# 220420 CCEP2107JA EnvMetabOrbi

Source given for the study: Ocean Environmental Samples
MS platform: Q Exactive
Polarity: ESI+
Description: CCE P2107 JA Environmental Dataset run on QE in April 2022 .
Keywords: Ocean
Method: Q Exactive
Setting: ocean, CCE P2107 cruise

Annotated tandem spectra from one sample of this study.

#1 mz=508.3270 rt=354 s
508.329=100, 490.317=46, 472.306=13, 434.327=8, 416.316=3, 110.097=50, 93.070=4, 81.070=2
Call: Ion formula C28H46NO7+; adduct and structure open.
Annotated peaks: m/z 81.070 C6H9+ | m/z 93.070 C7H9+ | m/z 110.097 C7H12N+ | m/z 416.316 C26H42NO3+ | m/z 434.327 C26H44NO4+ | m/z 472.306 C28H42NO5+ | m/z 490.317 C28H44NO6+ | m/z 508.329 C28H46NO7+ precursor

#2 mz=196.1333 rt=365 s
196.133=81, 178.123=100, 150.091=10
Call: Ion formula C11H18NO2+; adduct and structure open.
Annotated peaks: m/z 150.091 C9H12NO+ | m/z 178.123 C11H16NO+ | m/z 196.133 C11H18NO2+ precursor

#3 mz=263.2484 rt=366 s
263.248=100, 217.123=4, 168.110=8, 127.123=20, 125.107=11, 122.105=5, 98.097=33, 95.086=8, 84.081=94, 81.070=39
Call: Ion formula C17H31N2+; adduct and structure open.
Annotated peaks: m/z 81.070 C6H9+ | m/z 84.081 C5H10N+ | m/z 95.086 C7H11+ | m/z 98.097 C6H12N+ | m/z 125.107 C7H13N2+ | m/z 127.123 C7H15N2+ | m/z 263.248 C17H31N2+ precursor

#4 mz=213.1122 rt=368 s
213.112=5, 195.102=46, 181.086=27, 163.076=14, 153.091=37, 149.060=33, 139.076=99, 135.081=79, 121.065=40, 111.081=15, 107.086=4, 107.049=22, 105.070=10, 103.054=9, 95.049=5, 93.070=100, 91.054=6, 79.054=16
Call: Ion formula C11H17O4+; adduct and structure open.
Annotated peaks: m/z 79.054 C6H7+ | m/z 91.054 C7H7+ | m/z 93.070 C7H9+ | m/z 95.049 C6H7O+ | m/z 103.054 C8H7+ | m/z 105.070 C8H9+ | m/z 107.049 C7H7O+ | m/z 107.086 C8H11+ | m/z 111.081 C7H11O+ | m/z 121.065 C8H9O+ | m/z 135.081 C9H11O+ | m/z 139.076 C8H11O2+ | m/z 149.060 C9H9O2+ | m/z 153.091 C9H13O2+ | m/z 163.076 C10H11O2+ | m/z 181.086 C10H13O3+ | m/z 195.102 C11H15O3+ | m/z 213.112 C11H17O4+ precursor

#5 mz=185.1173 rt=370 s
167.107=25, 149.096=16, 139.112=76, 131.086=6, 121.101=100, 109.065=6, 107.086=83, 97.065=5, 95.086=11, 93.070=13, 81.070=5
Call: Ion formula C10H17O3+; adduct and structure open.
Annotated peaks: m/z 81.070 C6H9+ | m/z 93.070 C7H9+ | m/z 95.086 C7H11+ | m/z 97.065 C6H9O+ | m/z 107.086 C8H11+ | m/z 109.065 C7H9O+ | m/z 121.101 C9H13+ | m/z 131.086 C10H11+ | m/z 139.112 C9H15O+ | m/z 149.096 C10H13O+ | m/z 167.107 C10H15O2+

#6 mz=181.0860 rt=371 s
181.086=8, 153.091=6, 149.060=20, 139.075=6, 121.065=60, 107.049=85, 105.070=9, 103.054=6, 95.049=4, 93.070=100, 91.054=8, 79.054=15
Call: Ion formula C10H13O3+; adduct and structure open.
Annotated peaks: m/z 79.054 C6H7+ | m/z 91.054 C7H7+ | m/z 93.070 C7H9+ | m/z 95.049 C6H7O+ | m/z 103.054 C8H7+ | m/z 105.070 C8H9+ | m/z 107.049 C7H7O+ | m/z 121.065 C8H9O+ | m/z 139.075 C8H11O2+ | m/z 149.060 C9H9O2+ | m/z 153.091 C9H13O2+ | m/z 181.086 C10H13O3+ precursor

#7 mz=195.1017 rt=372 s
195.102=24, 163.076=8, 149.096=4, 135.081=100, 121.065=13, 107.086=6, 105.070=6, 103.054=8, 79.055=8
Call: Level 3: related to the [M+H]+ ion of 1-(2-hydroxy-4,6-dimethoxyphenyl)-2-methoxyethan-1-one, COCC(=O)c1c(O)cc(OC)cc1OC, with -O2 (-31.9898 Da). Likely C11H14O3, observed as [M+H]+. Treat the relationship as a lead only. May be an in-source fragment of 4.
Annotated peaks: m/z 79.055 C6H7+ | m/z 103.054 C8H7+ | m/z 105.070 C8H9+ | m/z 107.086 C8H11+ | m/z 121.065 C8H9O+ | m/z 135.081 C9H11O+ | m/z 149.096 C10H13O+ | m/z 163.076 C10H11O2+ | m/z 195.102 C11H15O3+ precursor

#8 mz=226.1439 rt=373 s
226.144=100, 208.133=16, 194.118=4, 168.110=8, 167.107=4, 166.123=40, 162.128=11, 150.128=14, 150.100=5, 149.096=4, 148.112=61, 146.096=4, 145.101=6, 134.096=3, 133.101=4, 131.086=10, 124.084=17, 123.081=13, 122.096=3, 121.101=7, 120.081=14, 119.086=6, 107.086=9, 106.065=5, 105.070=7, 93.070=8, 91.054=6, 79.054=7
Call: Ion formula C12H20NO3+; adduct and structure open.
Annotated peaks: m/z 79.054 C6H7+ | m/z 91.054 C7H7+ | m/z 93.070 C7H9+ | m/z 105.070 C8H9+ | m/z 106.065 C7H8N+ | m/z 107.086 C8H11+ | m/z 119.086 C9H11+ | m/z 120.081 C8H10N+ | m/z 121.101 C9H13+ | m/z 122.096 C8H12N+ | m/z 123.081 C8H11O+ | m/z 131.086 C10H11+ | m/z 133.101 C10H13+ | m/z 134.096 C9H12N+ | m/z 145.101 C11H13+ | m/z 146.096 C10H12N+ | m/z 148.112 C10H14N+ | m/z 149.096 C10H13O+ | m/z 150.128 C10H16N+ | m/z 162.128 C11H16N+ | m/z 166.123 C10H16NO+ | m/z 167.107 C10H15O2+ | m/z 194.118 C11H16NO2+ | m/z 208.133 C12H18NO2+ | m/z 226.144 C12H20NO3+ precursor

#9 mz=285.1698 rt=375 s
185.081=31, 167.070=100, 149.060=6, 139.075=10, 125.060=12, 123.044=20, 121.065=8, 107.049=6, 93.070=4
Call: Ion formula C15H25O5+; adduct and structure open.
Annotated peaks: m/z 93.070 C7H9+ | m/z 107.049 C7H7O+ | m/z 121.065 C8H9O+ | m/z 123.044 C7H7O2+ | m/z 125.060 C7H9O2+ | m/z 139.075 C8H11O2+ | m/z 149.060 C9H9O2+ | m/z 167.070 C9H11O3+ | m/z 185.081 C9H13O4+

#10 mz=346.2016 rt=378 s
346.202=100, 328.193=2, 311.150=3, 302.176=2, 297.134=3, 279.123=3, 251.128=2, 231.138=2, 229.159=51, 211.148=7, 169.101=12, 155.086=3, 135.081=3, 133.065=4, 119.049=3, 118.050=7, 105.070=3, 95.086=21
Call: Ion formula C20H28NO4+; adduct and structure open.
Annotated peaks: m/z 95.086 C7H11+ | m/z 105.070 C8H9+ | m/z 118.050 C4H8NO3+ | m/z 119.049 C8H7O+ | m/z 133.065 C9H9O+ | m/z 135.081 C9H11O+ | m/z 155.086 C12H11+ | m/z 169.101 C13H13+ | m/z 211.148 C16H19+ | m/z 229.159 C16H21O+ | m/z 231.138 C15H19O2+ | m/z 251.128 C14H19O4+ | m/z 302.176 C18H24NO3+ | m/z 346.202 C20H28NO4+ precursor

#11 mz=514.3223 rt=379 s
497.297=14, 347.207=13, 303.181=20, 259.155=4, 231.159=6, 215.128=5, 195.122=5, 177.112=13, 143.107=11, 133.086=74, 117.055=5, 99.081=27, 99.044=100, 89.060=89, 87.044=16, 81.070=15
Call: C23H48NO11+; most likely C23H44O11 as [M+NH4]+. No structure assigned.
Annotated peaks: m/z 81.070 C6H9+ | m/z 87.044 C4H7O2+ | m/z 89.060 C4H9O2+ | m/z 99.044 C5H7O2+ | m/z 99.081 C6H11O+ | m/z 117.055 C5H9O3+ | m/z 133.086 C6H13O3+ | m/z 143.107 C8H15O2+ | m/z 177.112 C8H17O4+ | m/z 195.122 C8H19O5+ | m/z 215.128 C11H19O4+ | m/z 231.159 C12H23O4+ | m/z 259.155 C13H23O5+ | m/z 497.297 C23H45O11+

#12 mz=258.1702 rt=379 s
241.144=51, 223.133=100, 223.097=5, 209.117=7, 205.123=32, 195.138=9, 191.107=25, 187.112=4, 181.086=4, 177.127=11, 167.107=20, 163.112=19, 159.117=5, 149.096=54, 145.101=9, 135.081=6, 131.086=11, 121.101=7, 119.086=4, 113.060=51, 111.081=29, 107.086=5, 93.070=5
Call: C13H24NO4+; most likely C13H20O4 as [M+NH4]+. No structure assigned.
Annotated peaks: m/z 93.070 C7H9+ | m/z 107.086 C8H11+ | m/z 111.081 C7H11O+ | m/z 113.060 C6H9O2+ | m/z 119.086 C9H11+ | m/z 121.101 C9H13+ | m/z 131.086 C10H11+ | m/z 135.081 C9H11O+ | m/z 145.101 C11H13+ | m/z 149.096 C10H13O+ | m/z 159.117 C12H15+ | m/z 163.112 C11H15O+ | m/z 167.107 C10H15O2+ | m/z 177.127 C12H17O+ | m/z 181.086 C10H13O3+ | m/z 187.112 C13H15O+ | m/z 191.107 C12H15O2+ | m/z 195.138 C12H19O2+ | m/z 205.123 C13H17O2+ | m/z 209.117 C12H17O3+ | m/z 223.133 C13H19O3+ | m/z 241.144 C13H21O4+

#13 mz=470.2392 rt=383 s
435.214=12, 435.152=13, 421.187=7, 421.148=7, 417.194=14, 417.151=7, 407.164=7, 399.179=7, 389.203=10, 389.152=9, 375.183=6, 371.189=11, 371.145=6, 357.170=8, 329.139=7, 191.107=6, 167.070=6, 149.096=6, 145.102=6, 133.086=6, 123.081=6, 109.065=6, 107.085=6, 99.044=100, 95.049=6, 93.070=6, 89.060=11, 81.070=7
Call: C23H36NO9+; most likely C23H32O9 as [M+NH4]+. No structure assigned.
Annotated peaks: m/z 81.070 C6H9+ | m/z 89.060 C4H9O2+ | m/z 93.070 C7H9+ | m/z 95.049 C6H7O+ | m/z 99.044 C5H7O2+ | m/z 107.085 C8H11+ | m/z 109.065 C7H9O+ | m/z 123.081 C8H11O+ | m/z 133.086 C6H13O3+ | m/z 145.102 C11H13+ | m/z 149.096 C10H13O+ | m/z 167.070 C9H11O3+ | m/z 191.107 C12H15O2+ | m/z 357.170 C21H25O5+

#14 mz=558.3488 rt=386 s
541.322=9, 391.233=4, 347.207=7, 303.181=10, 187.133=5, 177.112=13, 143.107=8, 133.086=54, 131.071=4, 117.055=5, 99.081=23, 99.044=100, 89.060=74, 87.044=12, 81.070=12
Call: C25H52NO12+; most likely C25H48O12 as [M+NH4]+. No structure assigned.
Annotated peaks: m/z 81.070 C6H9+ | m/z 87.044 C4H7O2+ | m/z 89.060 C4H9O2+ | m/z 99.044 C5H7O2+ | m/z 99.081 C6H11O+ | m/z 117.055 C5H9O3+ | m/z 131.071 C6H11O3+ | m/z 133.086 C6H13O3+ | m/z 143.107 C8H15O2+ | m/z 177.112 C8H17O4+ | m/z 187.133 C10H19O3+ | m/z 303.181 C15H27O6+ | m/z 541.322 C25H49O12+

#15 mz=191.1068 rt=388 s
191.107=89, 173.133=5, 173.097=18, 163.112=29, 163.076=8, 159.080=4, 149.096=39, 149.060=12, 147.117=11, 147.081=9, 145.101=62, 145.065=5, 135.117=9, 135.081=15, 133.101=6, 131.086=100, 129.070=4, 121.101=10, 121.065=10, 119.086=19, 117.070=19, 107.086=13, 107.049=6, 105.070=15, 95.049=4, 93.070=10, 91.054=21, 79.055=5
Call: Ion formula C12H15O2+; adduct and structure open.
Annotated peaks: m/z 79.055 C6H7+ | m/z 91.054 C7H7+ | m/z 93.070 C7H9+ | m/z 95.049 C6H7O+ | m/z 105.070 C8H9+ | m/z 107.049 C7H7O+ | m/z 107.086 C8H11+ | m/z 117.070 C9H9+ | m/z 119.086 C9H11+ | m/z 121.065 C8H9O+ | m/z 121.101 C9H13+ | m/z 129.070 C10H9+ | m/z 131.086 C10H11+ | m/z 133.101 C10H13+ | m/z 135.081 C9H11O+ | m/z 135.117 C10H15+ | m/z 145.065 C10H9O+ | m/z 145.101 C11H13+ | m/z 147.081 C10H11O+ | m/z 147.117 C11H15+ | m/z 149.060 C9H9O2+ | m/z 149.096 C10H13O+ | m/z 159.080 C11H11O+ | m/z 163.076 C10H11O2+ | m/z 163.112 C11H15O+ | m/z 173.097 C12H13O+ | m/z 191.107 C12H15O2+ precursor

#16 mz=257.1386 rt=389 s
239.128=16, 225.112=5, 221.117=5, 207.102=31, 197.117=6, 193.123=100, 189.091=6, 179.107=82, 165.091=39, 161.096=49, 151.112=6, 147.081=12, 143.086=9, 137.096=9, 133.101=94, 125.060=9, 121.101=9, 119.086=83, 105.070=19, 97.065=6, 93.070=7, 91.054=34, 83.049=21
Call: C13H21O5+; most likely C13H20O5 as [M+H]+. No structure assigned.
Annotated peaks: m/z 83.049 C5H7O+ | m/z 91.054 C7H7+ | m/z 93.070 C7H9+ | m/z 97.065 C6H9O+ | m/z 105.070 C8H9+ | m/z 119.086 C9H11+ | m/z 121.101 C9H13+ | m/z 125.060 C7H9O2+ | m/z 133.101 C10H13+ | m/z 137.096 C9H13O+ | m/z 143.086 C11H11+ | m/z 147.081 C10H11O+ | m/z 151.112 C10H15O+ | m/z 161.096 C11H13O+ | m/z 165.091 C10H13O2+ | m/z 179.107 C11H15O2+ | m/z 189.091 C12H13O2+ | m/z 193.123 C12H17O2+ | m/z 197.117 C11H17O3+ | m/z 207.102 C12H15O3+ | m/z 221.117 C13H17O3+ | m/z 225.112 C12H17O4+ | m/z 239.128 C13H19O4+

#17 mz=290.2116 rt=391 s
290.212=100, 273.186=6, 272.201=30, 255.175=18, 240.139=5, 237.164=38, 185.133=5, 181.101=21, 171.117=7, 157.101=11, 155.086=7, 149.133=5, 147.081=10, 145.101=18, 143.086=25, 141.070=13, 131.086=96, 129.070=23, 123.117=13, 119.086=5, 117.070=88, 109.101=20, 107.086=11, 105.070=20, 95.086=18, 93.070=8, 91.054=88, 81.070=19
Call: Ion formula C18H28NO2+; adduct and structure open.
Annotated peaks: m/z 81.070 C6H9+ | m/z 91.054 C7H7+ | m/z 93.070 C7H9+ | m/z 95.086 C7H11+ | m/z 105.070 C8H9+ | m/z 107.086 C8H11+ | m/z 109.101 C8H13+ | m/z 117.070 C9H9+ | m/z 119.086 C9H11+ | m/z 123.117 C9H15+ | m/z 129.070 C10H9+ | m/z 131.086 C10H11+ | m/z 141.070 C11H9+ | m/z 143.086 C11H11+ | m/z 145.101 C11H13+ | m/z 147.081 C10H11O+ | m/z 149.133 C11H17+ | m/z 155.086 C12H11+ | m/z 157.101 C12H13+ | m/z 171.117 C13H15+ | m/z 185.133 C14H17+ | m/z 237.164 C18H21+ | m/z 255.175 C18H23O+ | m/z 272.201 C18H26NO+ | m/z 273.186 C18H25O2+ | m/z 290.212 C18H28NO2+ precursor

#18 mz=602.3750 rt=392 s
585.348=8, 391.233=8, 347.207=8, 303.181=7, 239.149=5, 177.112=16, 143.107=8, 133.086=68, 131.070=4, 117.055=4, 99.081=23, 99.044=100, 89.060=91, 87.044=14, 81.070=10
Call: C27H56NO13+; most likely C27H52O13 as [M+NH4]+. No structure assigned.
Annotated peaks: m/z 81.070 C6H9+ | m/z 87.044 C4H7O2+ | m/z 89.060 C4H9O2+ | m/z 99.044 C5H7O2+ | m/z 99.081 C6H11O+ | m/z 117.055 C5H9O3+ | m/z 131.070 C6H11O3+ | m/z 133.086 C6H13O3+ | m/z 143.107 C8H15O2+ | m/z 177.112 C8H17O4+ | m/z 239.149 C10H23O6+ | m/z 303.181 C15H27O6+ | m/z 585.348 C27H53O13+

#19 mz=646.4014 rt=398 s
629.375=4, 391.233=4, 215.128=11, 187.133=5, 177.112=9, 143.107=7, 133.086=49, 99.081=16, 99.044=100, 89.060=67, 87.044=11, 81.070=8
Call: C29H60NO14+; most likely C29H56O14 as [M+NH4]+. No structure assigned.
Annotated peaks: m/z 81.070 C6H9+ | m/z 87.044 C4H7O2+ | m/z 89.060 C4H9O2+ | m/z 99.044 C5H7O2+ | m/z 99.081 C6H11O+ | m/z 133.086 C6H13O3+ | m/z 143.107 C8H15O2+ | m/z 177.112 C8H17O4+ | m/z 187.133 C10H19O3+ | m/z 215.128 C11H19O4+ | m/z 629.375 C29H57O14+
Structure candidates for C29H56O14 [M+NH4]+, most likely first: C#CCOCCOCCOCCOCCOCCOCCOCCOCCOCCOCCOCCOCCOCCO (0.21) | not listed (0.79)

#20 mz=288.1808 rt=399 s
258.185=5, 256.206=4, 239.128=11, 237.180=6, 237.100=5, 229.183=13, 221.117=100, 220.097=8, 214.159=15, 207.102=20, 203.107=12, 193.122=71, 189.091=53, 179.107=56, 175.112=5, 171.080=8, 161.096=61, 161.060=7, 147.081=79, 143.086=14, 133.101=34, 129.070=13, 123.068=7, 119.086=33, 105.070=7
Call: C14H26NO5+; most likely C14H22O5 as [M+NH4]+. No structure assigned.
Annotated peaks: m/z 105.070 C8H9+ | m/z 119.086 C9H11+ | m/z 129.070 C10H9+ | m/z 133.101 C10H13+ | m/z 143.086 C11H11+ | m/z 147.081 C10H11O+ | m/z 161.096 C11H13O+ | m/z 171.080 C12H11O+ | m/z 175.112 C12H15O+ | m/z 179.107 C11H15O2+ | m/z 189.091 C12H13O2+ | m/z 193.122 C12H17O2+ | m/z 203.107 C13H15O2+ | m/z 207.102 C12H15O3+ | m/z 221.117 C13H17O3+ | m/z 239.128 C13H19O4+
